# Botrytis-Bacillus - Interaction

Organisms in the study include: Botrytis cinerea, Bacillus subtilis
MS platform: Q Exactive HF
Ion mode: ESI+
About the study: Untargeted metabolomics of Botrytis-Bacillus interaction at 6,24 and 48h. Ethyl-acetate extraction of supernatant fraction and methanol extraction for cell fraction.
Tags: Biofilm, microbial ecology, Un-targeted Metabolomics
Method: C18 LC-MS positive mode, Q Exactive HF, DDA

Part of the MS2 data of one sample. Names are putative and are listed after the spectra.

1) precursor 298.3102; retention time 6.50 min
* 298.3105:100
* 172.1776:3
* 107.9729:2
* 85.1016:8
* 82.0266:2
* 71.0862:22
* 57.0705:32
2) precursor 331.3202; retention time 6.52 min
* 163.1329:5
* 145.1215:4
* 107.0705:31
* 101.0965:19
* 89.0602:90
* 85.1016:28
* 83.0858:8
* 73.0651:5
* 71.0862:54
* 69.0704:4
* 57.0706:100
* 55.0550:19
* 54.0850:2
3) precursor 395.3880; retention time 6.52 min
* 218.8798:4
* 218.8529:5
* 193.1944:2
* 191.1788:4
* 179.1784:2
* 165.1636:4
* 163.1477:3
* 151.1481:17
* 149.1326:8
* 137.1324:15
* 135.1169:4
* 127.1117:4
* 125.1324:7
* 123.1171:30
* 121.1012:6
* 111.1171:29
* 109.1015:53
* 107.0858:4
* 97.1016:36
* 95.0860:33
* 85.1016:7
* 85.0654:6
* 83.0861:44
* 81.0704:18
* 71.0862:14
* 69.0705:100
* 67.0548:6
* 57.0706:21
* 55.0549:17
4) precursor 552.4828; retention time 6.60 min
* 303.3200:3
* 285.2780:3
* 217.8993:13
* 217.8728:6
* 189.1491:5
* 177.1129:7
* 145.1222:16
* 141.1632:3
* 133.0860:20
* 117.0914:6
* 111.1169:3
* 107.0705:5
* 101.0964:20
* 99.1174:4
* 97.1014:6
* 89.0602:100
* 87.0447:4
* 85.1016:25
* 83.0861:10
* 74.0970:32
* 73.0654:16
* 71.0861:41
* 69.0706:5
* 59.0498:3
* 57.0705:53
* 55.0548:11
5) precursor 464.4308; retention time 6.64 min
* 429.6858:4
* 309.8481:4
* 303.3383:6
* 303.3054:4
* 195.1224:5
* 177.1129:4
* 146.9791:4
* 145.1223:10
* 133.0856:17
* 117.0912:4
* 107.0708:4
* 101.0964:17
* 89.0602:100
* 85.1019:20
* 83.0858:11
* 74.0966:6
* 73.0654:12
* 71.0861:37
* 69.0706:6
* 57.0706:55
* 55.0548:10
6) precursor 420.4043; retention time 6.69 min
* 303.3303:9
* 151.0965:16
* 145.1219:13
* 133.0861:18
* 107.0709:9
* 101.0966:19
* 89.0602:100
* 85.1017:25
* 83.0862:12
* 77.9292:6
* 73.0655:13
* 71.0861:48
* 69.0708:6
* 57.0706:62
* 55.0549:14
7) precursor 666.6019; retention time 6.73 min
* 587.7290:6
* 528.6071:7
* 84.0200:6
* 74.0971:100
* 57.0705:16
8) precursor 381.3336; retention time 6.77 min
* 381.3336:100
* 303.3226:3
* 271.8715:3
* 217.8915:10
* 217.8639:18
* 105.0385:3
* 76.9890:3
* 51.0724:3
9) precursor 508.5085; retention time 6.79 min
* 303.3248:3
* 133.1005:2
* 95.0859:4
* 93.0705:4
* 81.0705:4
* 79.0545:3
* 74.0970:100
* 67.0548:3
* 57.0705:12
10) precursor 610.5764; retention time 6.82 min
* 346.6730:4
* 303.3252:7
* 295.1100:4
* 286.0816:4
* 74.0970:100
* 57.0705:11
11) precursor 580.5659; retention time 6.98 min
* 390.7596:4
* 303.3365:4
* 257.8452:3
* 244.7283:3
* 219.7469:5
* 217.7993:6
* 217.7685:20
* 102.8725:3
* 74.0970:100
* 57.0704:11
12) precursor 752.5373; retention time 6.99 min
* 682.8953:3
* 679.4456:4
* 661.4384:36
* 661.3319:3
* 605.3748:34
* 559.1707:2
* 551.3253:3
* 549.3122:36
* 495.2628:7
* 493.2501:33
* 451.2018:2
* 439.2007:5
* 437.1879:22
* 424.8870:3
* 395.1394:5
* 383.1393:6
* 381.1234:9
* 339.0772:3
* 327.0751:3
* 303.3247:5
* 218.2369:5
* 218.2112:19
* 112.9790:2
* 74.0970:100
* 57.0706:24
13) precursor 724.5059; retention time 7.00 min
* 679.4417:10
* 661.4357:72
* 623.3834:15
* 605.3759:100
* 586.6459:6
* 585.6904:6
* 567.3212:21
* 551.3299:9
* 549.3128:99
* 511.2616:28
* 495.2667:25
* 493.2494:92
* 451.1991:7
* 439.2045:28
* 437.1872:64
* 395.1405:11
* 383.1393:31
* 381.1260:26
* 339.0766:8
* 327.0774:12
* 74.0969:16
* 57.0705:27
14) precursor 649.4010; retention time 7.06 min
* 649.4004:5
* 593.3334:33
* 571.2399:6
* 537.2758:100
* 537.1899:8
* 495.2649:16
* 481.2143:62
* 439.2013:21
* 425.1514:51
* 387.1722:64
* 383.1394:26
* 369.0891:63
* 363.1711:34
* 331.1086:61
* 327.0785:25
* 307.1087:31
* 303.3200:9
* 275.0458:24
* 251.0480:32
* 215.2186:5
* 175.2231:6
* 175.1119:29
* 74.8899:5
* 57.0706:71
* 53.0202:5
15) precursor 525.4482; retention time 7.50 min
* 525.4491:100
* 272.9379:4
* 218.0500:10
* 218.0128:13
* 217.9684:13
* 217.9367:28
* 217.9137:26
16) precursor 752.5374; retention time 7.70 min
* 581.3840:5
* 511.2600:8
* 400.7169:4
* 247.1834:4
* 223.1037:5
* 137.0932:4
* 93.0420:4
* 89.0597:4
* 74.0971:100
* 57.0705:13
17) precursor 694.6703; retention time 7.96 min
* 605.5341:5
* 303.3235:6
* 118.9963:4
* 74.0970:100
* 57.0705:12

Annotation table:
1 (298.3102): Composition C19H40NO+; not identified further.
Peak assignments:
m/z 298.3105 C19H40NO+ precursor
m/z 85.1016 C6H13+
m/z 71.0862 C5H11+
m/z 57.0705 C4H9+
2 (331.3202): C20H43O3+; most likely C20H42O3 as [M+H]+. No structure assigned.
Peak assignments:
m/z 163.1329 C8H19O3+
m/z 107.0705 C4H11O3+
m/z 101.0965 C6H13O+
m/z 85.1016 C6H13+
m/z 83.0858 C6H11+
m/z 73.0651 C4H9O+
m/z 71.0862 C5H11+
m/z 69.0704 C5H9+
m/z 57.0706 C4H9+
m/z 55.0550 C4H7+
Candidates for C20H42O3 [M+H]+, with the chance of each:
1-[2-(2-butoxyethoxy)ethoxy]dodecane, CCCCCCCCCCCCOCCOCCOCCCC, p=49%
2-(2-hexadecoxyethoxy)ethanol, CCCCCCCCCCCCCCCCOCCOCCO, p=9%
something else, p=42%
3 (395.3880): Composition C26H51O2+; not identified further.
Peak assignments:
m/z 165.1636 C12H21+
m/z 151.1481 C11H19+
m/z 149.1326 C11H17+
m/z 137.1324 C10H17+
m/z 125.1324 C9H17+
m/z 123.1171 C9H15+
m/z 121.1012 C9H13+
m/z 111.1171 C8H15+
m/z 109.1015 C8H13+
m/z 107.0858 C8H11+
m/z 97.1016 C7H13+
m/z 95.0860 C7H11+
m/z 85.1016 C6H13+
m/z 85.0654 C5H9O+
m/z 83.0861 C6H11+
m/z 81.0704 C6H9+
m/z 71.0862 C5H11+
m/z 69.0705 C5H9+
m/z 67.0548 C5H7+
m/z 57.0706 C4H9+
m/z 55.0549 C4H7+
4 (552.4828): Composition C30H66NO7+; not identified further. Likely class: Organooxygen compounds.
Peak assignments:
m/z 189.1491 C10H21O3+
m/z 145.1222 C8H17O2+
m/z 117.0914 C6H13O2+
m/z 107.0705 C4H11O3+
m/z 101.0964 C6H13O+
m/z 99.1174 C7H15+
m/z 97.1014 C7H13+
m/z 85.1016 C6H13+
m/z 83.0861 C6H11+
m/z 73.0654 C4H9O+
m/z 71.0861 C5H11+
m/z 69.0706 C5H9+
m/z 57.0705 C4H9+
m/z 55.0548 C4H7+
5 (464.4308): C26H58NO5+; most likely C26H54O5 as [M+NH4]+. No structure assigned. Likely class: Organooxygen compounds.
Peak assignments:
m/z 195.1224 C8H19O5+
m/z 145.1223 C8H17O2+
m/z 117.0912 C6H13O2+
m/z 107.0708 C4H11O3+
m/z 101.0964 C6H13O+
m/z 85.1019 C6H13+
m/z 83.0858 C6H11+
m/z 73.0654 C4H9O+
m/z 71.0861 C5H11+
m/z 69.0706 C5H9+
m/z 57.0706 C4H9+
m/z 55.0548 C4H7+
Candidates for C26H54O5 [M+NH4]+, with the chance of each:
CCCCCCCCCCCCCCOCCOCCOCCOCCOCCCC (in silico), p=20%
something else, p=80%
6 (420.4043): C24H54NO4+; most likely C24H50O4 as [M+NH4]+. No structure assigned. Likely class: Organooxygen compounds.
Peak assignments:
m/z 151.0965 C6H15O4+
m/z 145.1219 C8H17O2+
m/z 107.0709 C4H11O3+
m/z 101.0966 C6H13O+
m/z 85.1017 C6H13+
m/z 83.0862 C6H11+
m/z 73.0655 C4H9O+
m/z 71.0861 C5H11+
m/z 69.0708 C5H9+
m/z 57.0706 C4H9+
m/z 55.0549 C4H7+
Candidates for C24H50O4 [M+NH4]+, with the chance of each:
CCCCCCCCCCCCCCOCCOCCOCCOCCCC (in silico), p=18%
something else, p=82%
7 (666.6019): No confident match or formula.
8 (381.3336): No annotation.
9 (508.5085): Tentative composition C33H66NO2+.
Peak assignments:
m/z 81.0705 C6H9+
m/z 74.0970 C4H12N+
m/z 57.0705 C4H9+
10 (610.5764): Composition C38H76NO4+; not identified further.
Peak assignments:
m/z 57.0705 C4H9+
11 (580.5659): Composition C37H74NO3+; not identified further.
Peak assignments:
m/z 74.0970 C4H12N+
m/z 57.0704 C4H9+
12 (752.5373): Not annotated.
13 (724.5059): Unassigned.
14 (649.4010): No annotation.
15 (525.4482): Unassigned.
16 (752.5374): Unknown.
17 (694.6703): Composition C44H88NO4+; not identified further.
Peak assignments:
m/z 57.0705 C4H9+
